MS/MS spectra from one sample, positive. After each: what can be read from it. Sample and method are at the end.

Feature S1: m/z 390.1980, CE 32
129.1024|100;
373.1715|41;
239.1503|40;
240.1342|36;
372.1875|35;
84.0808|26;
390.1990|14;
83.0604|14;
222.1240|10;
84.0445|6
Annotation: Ion C15H28N5O7+, likely [M+H]+ of C15H27N5O7; structure open. Estimated probability 1.00. Retention 131 s.
Annotated peaks: 83.0604 C4H7N2+; 84.0445 C4H6NO+; 84.0808 C5H10N+; 129.1024 C6H13N2O+; 222.1240 C11H16N3O2+ (loss of C4H12N2O5); 239.1503 C11H19N4O2+ (loss of C4H9NO5); 240.1342 C11H18N3O3+ (loss of C4H10N2O4); 372.1875 C15H26N5O6+ (loss of H2O); 373.1715 C15H25N4O7+ (loss of NH3); 390.1990 precursor
Possible structures for C15H27N5O7 [M+H]+ (probability): Gln-Lys-Asp, NCCCCC(NC(=O)C(N)CCC(N)=O)C(=O)NC(CC(=O)O)C(=O)O, p=48%; other, p=52%

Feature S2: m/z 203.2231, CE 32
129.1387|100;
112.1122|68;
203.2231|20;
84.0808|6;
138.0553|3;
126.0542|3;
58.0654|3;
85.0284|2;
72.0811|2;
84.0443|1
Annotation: C10H26N4, seen as [M+H]+. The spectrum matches Spermine, NCCCNCCCCNCCCN (MSI level 2). A positional isomer or stereoisomer could give the same spectrum. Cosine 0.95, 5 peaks. Retention 132 s.
Annotated peaks: 58.0654 C3H8N+ (loss of C7H19N3); 72.0811 C4H10N+ (loss of C6H17N3); 84.0808 C5H10N+ (loss of C5H17N3); 129.1387 C7H17N2+ (loss of C3H10N2); 203.2231 precursor

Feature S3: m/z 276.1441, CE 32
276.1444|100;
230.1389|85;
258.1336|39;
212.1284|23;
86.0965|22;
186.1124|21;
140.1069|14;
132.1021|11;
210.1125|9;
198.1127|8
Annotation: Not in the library, but it fragments like a known compound (CC(C)CC(NC(C=O)C(O)C(O)C(O)CO)C(=O)O) offset by -18.0106 = -H2O. 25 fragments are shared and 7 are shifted. That gives C12H22NO6+. Reads as water lost: an anhydro form, or an in-source dehydration ion of the same compound. The scaffold is a hypothesis. Retention 129 s.
Annotated peaks: 86.0965 C5H12N+ (loss of C7H10O6); 132.1021 C6H14NO2+ (loss of C6H8O4); 140.1069 C8H14NO+ (loss of C4H8O5); 186.1124 C9H16NO3+ (loss of C3H6O3); 198.1127 C10H16NO3+ (loss of C2H6O3); 210.1125 C11H16NO3+ (loss of CH6O3); 212.1284 C11H18NO3+ (loss of CH2O2 + H2O); 230.1389 C11H20NO4+ (loss of CH2O2); 258.1336 C12H20NO5+ (loss of H2O); 276.1444 precursor

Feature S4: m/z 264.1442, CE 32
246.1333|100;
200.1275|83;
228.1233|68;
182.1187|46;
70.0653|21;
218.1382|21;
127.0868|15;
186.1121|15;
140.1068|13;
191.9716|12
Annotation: Ion C11H22NO6+, likely [M+H]+ of C11H21NO6; structure open. Estimated probability 0.98. Retention 126 s.
Annotated peaks: 70.0653 C4H8N+ (loss of C7H14O6); 140.1068 C8H14NO+ (loss of C3H8O5); 182.1187 C10H16NO2+ (loss of CH6O4); 186.1121 C9H16NO3+ (loss of C2H6O3); 200.1275 C10H18NO3+ (loss of CH2O2 + H2O); 218.1382 C10H20NO4+ (loss of CH2O2); 228.1233 C11H18NO4+ (loss of 2 H2O); 246.1333 C11H20NO5+ (loss of H2O)

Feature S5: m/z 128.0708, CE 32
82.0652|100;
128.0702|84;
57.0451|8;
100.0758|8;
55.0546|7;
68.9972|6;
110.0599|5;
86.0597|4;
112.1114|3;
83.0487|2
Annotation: Ion formula C6H10NO2+; adduct and structure open. Likely class: Carboxylic acids and derivatives. Estimated probability 1.00. Retention 130 s.
Annotated peaks: 55.0546 C4H7+ (loss of C2H3NO2); 68.9972 C3HO2+ (loss of C3H9N); 82.0652 C5H8N+ (loss of CH2O2); 100.0758 C5H10NO+ (loss of CO); 110.0599 C6H8NO+ (loss of H2O); 128.0702 precursor

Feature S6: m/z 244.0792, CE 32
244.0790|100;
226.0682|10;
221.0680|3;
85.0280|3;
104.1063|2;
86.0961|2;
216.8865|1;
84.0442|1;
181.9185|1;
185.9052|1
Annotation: Ion formula C8H15NNaO6+; adduct and structure open. Estimated probability 0.97. Retention 126 s.
Annotated peaks: 84.0442 C4H6NO+ (loss of C4H9NaO5); 85.0280 C4H5O2+ (loss of C4H10NNaO4); 86.0961 C5H12N+ (loss of C3H3NaO6); 104.1063 C5H14NO+ (loss of C3HNaO5); 226.0682 C8H13NNaO5+ (loss of H2O); 244.0790 precursor

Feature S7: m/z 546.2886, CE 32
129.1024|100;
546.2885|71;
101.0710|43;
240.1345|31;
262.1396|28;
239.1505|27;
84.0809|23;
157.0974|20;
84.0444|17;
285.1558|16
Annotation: Ion C22H40N7O9+, likely [M+H]+ of C22H39N7O9; structure open. Likely class: Carboxylic acids and derivatives. Estimated probability 0.99. Retention 133 s.
Annotated peaks: 84.0444 C4H6NO+; 84.0809 C5H10N+; 101.0710 C4H9N2O+; 129.1024 C6H13N2O+; 157.0974 C7H13N2O2+; 239.1505 C11H19N4O2+; 240.1345 C11H18N3O3+; 262.1396 C10H20N3O5+; 285.1558 C12H21N4O4+; 546.2885 precursor
Possible structures for C22H39N7O9 [M+H]+ (probability): CC(C)C(NC(=O)CN)C(=O)NC(CCC(N)=O)C(=O)NC(CCCCN)C(=O)NC(CC(=O)O)C(=O)O (in silico), p=12%; other, p=88%

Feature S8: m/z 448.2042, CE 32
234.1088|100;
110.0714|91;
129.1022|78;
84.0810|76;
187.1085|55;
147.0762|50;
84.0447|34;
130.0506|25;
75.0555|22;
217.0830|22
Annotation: Ion C17H30N5O9+, likely [M+H]+ of C17H29N5O9; structure open. Likely class: Polypeptides. Estimated probability 0.96. Retention 130 s.
Annotated peaks: 75.0555 C2H7N2O+; 84.0447 C4H6NO+; 84.0810 C5H10N+; 110.0714 C5H8N3+; 129.1022 C6H13N2O+; 130.0506 C5H8NO3+; 147.0762 C5H11N2O3+; 187.1085 C8H15N2O3+; 217.0830 C8H13N2O5+; 234.1088 C8H16N3O5+
Possible structures for C17H29N5O9 [M+H]+ (probability): CC(C)C(NC(=O)C(N)CC(=O)O)C(=O)NC(CO)C(=O)NC(CCC(N)=O)C(=O)O (in silico), p=15%; other, p=85%

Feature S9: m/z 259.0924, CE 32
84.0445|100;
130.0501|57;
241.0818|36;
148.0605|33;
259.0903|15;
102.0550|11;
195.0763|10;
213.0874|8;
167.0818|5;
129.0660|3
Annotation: Ion formula C10H15N2O6+; adduct and structure open. Estimated probability 1.00. Retention 125 s.
Annotated peaks: 84.0445 C4H6NO+ (loss of C6H9NO5); 102.0550 C4H8NO2+ (loss of C6H7NO4); 130.0501 C5H8NO3+ (loss of C5H7NO3); 148.0605 C5H10NO4+ (loss of C5H5NO2); 167.0818 C8H11N2O2+ (loss of C2H4O4); 195.0763 C9H11N2O3+ (loss of CH2O2 + H2O); 213.0874 C9H13N2O4+ (loss of CH2O2); 241.0818 C10H13N2O5+ (loss of H2O); 259.0903 precursor

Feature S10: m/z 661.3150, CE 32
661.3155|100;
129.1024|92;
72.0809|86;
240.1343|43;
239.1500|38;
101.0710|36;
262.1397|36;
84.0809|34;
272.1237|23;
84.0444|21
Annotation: Ion C26H45N8O12+, likely [M+H]+ of C26H44N8O12; structure open. Estimated probability 0.98. Retention 131 s.
Annotated peaks: 72.0809 C4H10N+; 84.0444 C4H6NO+; 84.0809 C5H10N+; 101.0710 C4H9N2O+; 129.1024 C6H13N2O+; 240.1343 C11H18N3O3+; 262.1397 C10H20N3O5+; 272.1237 C11H18N3O5+; 661.3155 precursor
Possible structures for C26H44N8O12 [M+H]+ (probability): CC(C)C(NC(=O)CNC(=O)C(N)CC(=O)O)C(=O)NC(CCC(N)=O)C(=O)NC(CCCCN)C(=O)NC(CC(=O)O)C(=O)O (in silico), p=11%; other, p=89%

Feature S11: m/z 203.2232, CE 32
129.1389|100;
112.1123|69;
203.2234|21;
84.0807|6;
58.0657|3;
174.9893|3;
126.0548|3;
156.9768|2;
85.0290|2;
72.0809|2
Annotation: C10H26N4, seen as [M+H]+. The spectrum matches Spermine, NCCCNCCCCNCCCN (MSI level 2). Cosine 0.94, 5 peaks. Retention 137 s.
Annotated peaks: 58.0657 C3H8N+ (loss of C7H19N3); 72.0809 C4H10N+ (loss of C6H17N3); 84.0807 C5H10N+ (loss of C5H17N3); 129.1389 C7H17N2+ (loss of C3H10N2); 203.2234 precursor

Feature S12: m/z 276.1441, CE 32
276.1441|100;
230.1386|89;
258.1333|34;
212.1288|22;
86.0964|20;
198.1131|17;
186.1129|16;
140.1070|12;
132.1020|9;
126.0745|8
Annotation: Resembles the [M+H]+ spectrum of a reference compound (CC(C)CC(NC(C=O)C(O)C(O)C(O)CO)C(=O)O, m/z 294.1547); the precursor differs by -H2O. (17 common, 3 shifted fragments) That gives C12H22NO6+. The link is tentative. Retention 134 s.
Annotated peaks: 86.0964 C5H12N+ (loss of C7H10O6); 132.1020 C6H14NO2+ (loss of C6H8O4); 140.1070 C8H14NO+ (loss of C4H8O5); 186.1129 C9H16NO3+ (loss of C3H6O3); 198.1131 C10H16NO3+ (loss of C2H6O3); 212.1288 C11H18NO3+ (loss of CH2O2 + H2O); 230.1386 C11H20NO4+ (loss of CH2O2); 258.1333 C12H20NO5+ (loss of H2O); 276.1441 precursor

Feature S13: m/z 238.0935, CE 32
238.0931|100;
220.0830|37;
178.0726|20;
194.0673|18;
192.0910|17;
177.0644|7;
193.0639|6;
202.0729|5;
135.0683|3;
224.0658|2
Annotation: C9H11N5O3, seen as [M+H]+. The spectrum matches Biopterin, CC(O)C(O)c1cnc2[nH]c(=N)nc(O)c2n1 (MSI level 2). Stereochemistry is not determined. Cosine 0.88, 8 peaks. Retention 131 s.
Annotated peaks: 177.0644 C7H7N5O+•; 178.0726 C7H8N5O+ (loss of C2H4O2); 194.0673 C7H8N5O2+ (loss of C2H4O); 202.0729 C9H8N5O+ (loss of 2 H2O); 220.0830 C9H10N5O2+ (loss of H2O); 238.0931 precursor

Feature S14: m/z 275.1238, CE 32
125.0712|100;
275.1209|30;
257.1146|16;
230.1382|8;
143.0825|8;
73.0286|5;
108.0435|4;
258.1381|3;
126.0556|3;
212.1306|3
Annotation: Ion C11H19N2O6+, likely [M+H]+ of C11H18N2O6; structure open. Estimated probability 0.98. Retention 127 s.
Annotated peaks: 73.0286 C3H5O2+; 125.0712 C6H9N2O+ (loss of C5H10O5); 143.0825 C6H11N2O2+ (loss of C5H8O4); 275.1209 precursor

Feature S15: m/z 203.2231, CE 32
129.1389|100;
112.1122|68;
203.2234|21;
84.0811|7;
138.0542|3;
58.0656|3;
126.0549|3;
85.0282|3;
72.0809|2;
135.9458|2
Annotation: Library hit: Spermine; C10H26N4; [M+H]+; NCCCNCCCCNCCCN. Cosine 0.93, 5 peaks. Retention 124 s.
Annotated peaks: 58.0656 C3H8N+ (loss of C7H19N3); 72.0809 C4H10N+ (loss of C6H17N3); 84.0811 C5H10N+ (loss of C5H17N3); 129.1389 C7H17N2+ (loss of C3H10N2); 203.2234 precursor

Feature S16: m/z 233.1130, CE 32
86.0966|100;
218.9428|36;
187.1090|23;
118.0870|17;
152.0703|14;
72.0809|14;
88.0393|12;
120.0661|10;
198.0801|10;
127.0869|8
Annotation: Ion C9H17N2O5+, likely [M+H]+ of C9H16N2O5; structure open. Estimated probability 0.95. Retention 129 s.
Annotated peaks: 72.0809 C4H10N+ (loss of C5H7NO5); 86.0966 C5H12N+ (loss of C4H5NO5); 88.0393 C3H6NO2+ (loss of C6H11NO3); 118.0870 C5H12NO2+ (loss of C4H5NO3); 120.0661 C4H10NO3+ (loss of C5H7NO2); 127.0869 C6H11N2O+ (loss of C3H6O4); 152.0703 C8H10NO2+ (loss of CH7NO3)
Possible structures for C9H16N2O5 [M+H]+ (probability): Aspartyl-Valine, CC(C)C(NC(=O)C(N)CC(=O)O)C(=O)O, p=18%; other, p=82%

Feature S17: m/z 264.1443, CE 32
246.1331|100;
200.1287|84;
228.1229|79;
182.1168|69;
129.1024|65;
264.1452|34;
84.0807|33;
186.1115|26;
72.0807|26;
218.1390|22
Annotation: Ion C11H22NO6+, likely [M+H]+ of C11H21NO6; structure open. Likely class: Carboxylic acids and derivatives. Estimated probability 0.96. Retention 131 s.
Annotated peaks: 72.0807 C4H10N+ (loss of C7H12O6); 84.0807 C5H10N+ (loss of C6H12O6); 182.1168 C10H16NO2+ (loss of CH6O4); 200.1287 C10H18NO3+ (loss of CH2O2 + H2O); 218.1390 C10H20NO4+ (loss of CH2O2); 228.1229 C11H18NO4+ (loss of 2 H2O); 246.1331 C11H20NO5+ (loss of H2O); 264.1452 precursor

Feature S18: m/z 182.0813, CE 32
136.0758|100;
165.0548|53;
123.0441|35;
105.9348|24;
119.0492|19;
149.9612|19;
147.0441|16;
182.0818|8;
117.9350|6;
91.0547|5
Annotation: Level 3: C9H11NO3 | [M+H]+ | Tyrosine or isomer | NC(Cc1ccc(O)cc1)C(=O)O. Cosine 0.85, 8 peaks. Retention 132 s.
Annotated peaks: 91.0547 C7H7+ (loss of C2H5NO3); 119.0492 C8H7O+ (loss of CH5NO2); 123.0441 C7H7O2+ (loss of C2H5NO); 136.0758 C8H10NO+ (loss of CH2O2); 147.0441 C9H7O2+ (loss of H2O + NH3); 165.0548 C9H9O3+ (loss of NH3); 182.0818 precursor

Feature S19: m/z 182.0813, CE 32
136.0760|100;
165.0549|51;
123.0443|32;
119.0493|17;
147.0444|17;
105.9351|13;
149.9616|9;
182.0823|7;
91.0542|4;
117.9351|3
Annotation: Neutral formula C9H11NO3 ([M+H]+); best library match Tyrosine, SMILES NC(Cc1ccc(O)cc1)C(=O)O. Regioisomers cannot be ruled out by MS2. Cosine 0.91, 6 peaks. Retention 123 s.
Annotated peaks: 91.0542 C7H7+ (loss of C2H5NO3); 119.0493 C8H7O+ (loss of CH5NO2); 123.0443 C7H7O2+ (loss of C2H5NO); 136.0760 C8H10NO+ (loss of CH2O2); 147.0444 C9H7O2+ (loss of H2O + NH3); 165.0549 C9H9O3+ (loss of NH3); 182.0823 precursor

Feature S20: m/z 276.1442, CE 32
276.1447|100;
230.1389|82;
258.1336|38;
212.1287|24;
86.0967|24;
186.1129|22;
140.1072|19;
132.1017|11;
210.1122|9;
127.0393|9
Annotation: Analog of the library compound (CC(C)CC(NC(C=O)C(O)C(O)C(O)CO)C(=O)O); mass difference -18.0106, -H2O. (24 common, 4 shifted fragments) That gives C12H22NO6+. Treat the relationship as a lead only. Retention 125 s.
Annotated peaks: 86.0967 C5H12N+ (loss of C7H10O6); 127.0393 C6H7O3+ (loss of C6H15NO3); 132.1017 C6H14NO2+ (loss of C6H8O4); 140.1072 C8H14NO+ (loss of C4H8O5); 186.1129 C9H16NO3+ (loss of C3H6O3); 210.1122 C11H16NO3+ (loss of CH6O3); 212.1287 C11H18NO3+ (loss of CH2O2 + H2O); 230.1389 C11H20NO4+ (loss of CH2O2); 258.1336 C12H20NO5+ (loss of H2O); 276.1447 precursor

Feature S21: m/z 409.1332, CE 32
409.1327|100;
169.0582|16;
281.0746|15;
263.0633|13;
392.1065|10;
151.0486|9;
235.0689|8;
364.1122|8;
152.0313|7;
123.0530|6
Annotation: Ion C15H22N4NaO8+, likely [M+Na]+ of C15H22N4O8; structure open. Estimated probability 0.98. Retention 137 s.
Annotated peaks: 123.0530 C4H8N2NaO+; 151.0486 C5H8N2NaO2+; 152.0313 C5H7NNaO3+; 169.0582 C5H10N2NaO3+; 235.0689 C9H12N2NaO4+ (loss of C6H10N2O4); 281.0746 C10H14N2NaO6+ (loss of C5H8N2O2); 364.1122 C14H19N3NaO7+ (loss of CH3NO); 392.1065 C15H19N3NaO8+ (loss of NH3); 409.1327 precursor
Possible structures for C15H22N4O8 [M+Na]+ (probability): NC(=O)CCC(NC(=O)C(CCC(=O)O)NC(=O)C1CCC(=O)N1)C(=O)O (in silico), p=19%; other, p=81%

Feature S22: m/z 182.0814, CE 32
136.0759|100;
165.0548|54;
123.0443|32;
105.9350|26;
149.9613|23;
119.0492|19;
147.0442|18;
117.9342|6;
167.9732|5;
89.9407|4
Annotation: Best structure, with high confidence: Tyrosine, NC(Cc1ccc(O)cc1)C(=O)O (C9H11NO3, [M+H]+). Likely class: Carboxylic acids and derivatives. Estimated probability 1.00. Retention 137 s.
Annotated peaks: 119.0492 C8H7O+ (loss of CH5NO2); 123.0443 C7H7O2+ (loss of C2H5NO); 136.0759 C8H10NO+ tyrosine immonium; 147.0442 C9H7O2+ (loss of H2O + NH3); 165.0548 C9H9O3+ (loss of NH3)
Possible structures for C9H11NO3 [M+H]+ (probability): Tyrosine, NC(Cc1ccc(O)cc1)C(=O)O, p=100%; other, p=0%

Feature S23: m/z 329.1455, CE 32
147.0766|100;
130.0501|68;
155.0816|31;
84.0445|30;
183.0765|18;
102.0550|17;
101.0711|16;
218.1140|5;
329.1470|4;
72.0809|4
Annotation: Ion formula C13H21N4O6+; adduct and structure open. Estimated probability 1.00. Retention 127 s.
Annotated peaks: 72.0809 C4H10N+; 84.0445 C4H6NO+; 101.0711 C4H9N2O+; 102.0550 C4H8NO2+; 130.0501 C5H8NO3+ (loss of C8H13N3O3); 147.0766 C5H11N2O3+ (loss of C8H10N2O3); 155.0816 C7H11N2O2+ (loss of C6H10N2O4); 183.0765 C8H11N2O3+ (loss of C5H10N2O3); 218.1140 C8H16N3O4+ (loss of C5H5NO2); 329.1470 precursor
Possible structures (probability): CC(NC(=O)C1CCC(=O)N1)C(=O)NC(CCC(N)=O)C(=O)O as [M+H]+ (in silico), p=8%; Glu-Ala-Gln, CC(NC(=O)C(N)CCC(=O)O)C(=O)NC(CCC(N)=O)C(=O)O as [M+H-H2O]+, p=7%; other, p=85%

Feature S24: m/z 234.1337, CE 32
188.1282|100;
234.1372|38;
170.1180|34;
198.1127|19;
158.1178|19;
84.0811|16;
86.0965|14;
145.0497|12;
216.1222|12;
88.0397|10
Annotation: Ion C10H20NO5+, likely [M+H]+ of C10H19NO5; structure open. Estimated probability 0.96. Retention 138 s.
Annotated peaks: 84.0811 C5H10N+ (loss of C5H10O5); 86.0965 C5H12N+ (loss of C5H8O5); 88.0397 C3H6NO2+ (loss of C7H14O3); 145.0497 C6H9O4+ (loss of C4H11NO); 158.1178 C8H16NO2+ (loss of C2H4O3); 170.1180 C9H16NO2+ (loss of CH2O2 + H2O); 188.1282 C9H18NO3+ (loss of CH2O2); 198.1127 C10H16NO3+ (loss of 2 H2O)
Possible structures for C10H19NO5 [M+H]+ (probability): CC(C)CC(NC(C(=O)O)C(C)O)C(=O)O, p=15%; other, p=85%

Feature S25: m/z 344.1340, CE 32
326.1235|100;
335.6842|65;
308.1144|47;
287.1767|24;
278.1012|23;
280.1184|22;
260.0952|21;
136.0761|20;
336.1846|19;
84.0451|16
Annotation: Ion C15H22NO8+, likely [M+H]+ of C15H21NO8; structure open. Likely class: Carboxylic acids and derivatives. Estimated probability 0.97. Retention 130 s.
Annotated peaks: 84.0451 C4H6NO+; 136.0761 C8H10NO+; 280.1184 C14H18NO5+ (loss of CH2O2 + H2O); 326.1235 C15H20NO7+ (loss of H2O)

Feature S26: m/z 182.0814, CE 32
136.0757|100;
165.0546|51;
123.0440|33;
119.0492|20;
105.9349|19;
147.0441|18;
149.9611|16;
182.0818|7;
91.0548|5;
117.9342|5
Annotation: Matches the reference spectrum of Tyrosine. Formula C9H11NO3, ion [M+H]+, structure NC(Cc1ccc(O)cc1)C(=O)O. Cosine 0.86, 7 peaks. Retention 128 s.
Annotated peaks: 91.0548 C7H7+ (loss of C2H5NO3); 119.0492 C8H7O+ (loss of CH5NO2); 123.0440 C7H7O2+ (loss of C2H5NO); 136.0757 C8H10NO+ (loss of CH2O2); 147.0441 C9H7O2+ (loss of H2O + NH3); 165.0546 C9H9O3+ (loss of NH3); 182.0818 precursor

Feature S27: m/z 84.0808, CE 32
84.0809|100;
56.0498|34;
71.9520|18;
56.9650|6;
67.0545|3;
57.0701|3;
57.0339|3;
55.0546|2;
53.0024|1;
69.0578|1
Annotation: Ion formula C5H10N+; adduct and structure open. Estimated probability 1.00. Retention 130 s.
Annotated peaks: 55.0546 C4H7+ (loss of CH3N); 56.0498 C3H6N+ (loss of C2H4); 57.0701 C4H9+ (loss of HCN); 67.0545 C5H7+ (loss of NH3); 84.0809 precursor
Possible structures (probability): Prolinol, OCC1CCCN1 as [M+H-H2O]+, p=6%; piperidin-3-ol, OC1CCCNC1 as [M+H-H2O]+, p=6%; Tetrahydropyridine, C1=CNCCC1 as [M+H]+, p=5%; other, p=83%

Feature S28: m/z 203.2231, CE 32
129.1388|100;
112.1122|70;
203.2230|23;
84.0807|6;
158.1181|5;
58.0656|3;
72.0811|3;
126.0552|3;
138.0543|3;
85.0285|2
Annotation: Spermine, C10H26N4, [M+H]+, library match (level 2). SMILES NCCCNCCCCNCCCN. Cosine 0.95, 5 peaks. Retention 128 s.
Annotated peaks: 58.0656 C3H8N+ (loss of C7H19N3); 72.0811 C4H10N+ (loss of C6H17N3); 84.0807 C5H10N+ (loss of C5H17N3); 129.1388 C7H17N2+ (loss of C3H10N2); 203.2230 precursor

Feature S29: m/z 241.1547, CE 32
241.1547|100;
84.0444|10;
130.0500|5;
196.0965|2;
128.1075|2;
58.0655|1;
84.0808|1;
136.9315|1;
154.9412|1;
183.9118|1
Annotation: Ion formula C12H21N2O3+; adduct and structure open. Estimated probability 0.98. Retention 124 s.
Annotated peaks: 58.0655 C3H8N+ (loss of C9H13NO3); 84.0444 C4H6NO+ (loss of C8H15NO2); 84.0808 C5H10N+ (loss of C7H11NO3); 128.1075 C7H14NO+ (loss of C5H7NO2); 130.0500 C5H8NO3+ (loss of C7H13N); 196.0965 C10H14NO3+ (loss of C2H7N); 241.1547 precursor

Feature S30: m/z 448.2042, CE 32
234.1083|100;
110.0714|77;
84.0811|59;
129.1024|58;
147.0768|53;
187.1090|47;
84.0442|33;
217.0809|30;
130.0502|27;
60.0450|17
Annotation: Ion C17H30N5O9+, likely [M+H]+ of C17H29N5O9; structure open. Likely class: Polypeptides. Estimated probability 0.97. Retention 124 s.
Annotated peaks: 60.0450 C2H6NO+; 84.0442 C4H6NO+; 84.0811 C5H10N+; 110.0714 C5H8N3+; 129.1024 C6H13N2O+; 130.0502 C5H8NO3+; 147.0768 C5H11N2O3+; 217.0809 C6H11N5O4+•; 234.1083 C8H16N3O5+
Possible structures for C17H29N5O9 [M+H]+ (probability): CC(C)C(NC(=O)C(N)CC(=O)O)C(=O)NC(CO)C(=O)NC(CCC(N)=O)C(=O)O (in silico), p=15%; other, p=85%

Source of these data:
Mass spectrometer: Thermo Q Exactive HF-X Orbitrap
Run type: pooled QC
Sample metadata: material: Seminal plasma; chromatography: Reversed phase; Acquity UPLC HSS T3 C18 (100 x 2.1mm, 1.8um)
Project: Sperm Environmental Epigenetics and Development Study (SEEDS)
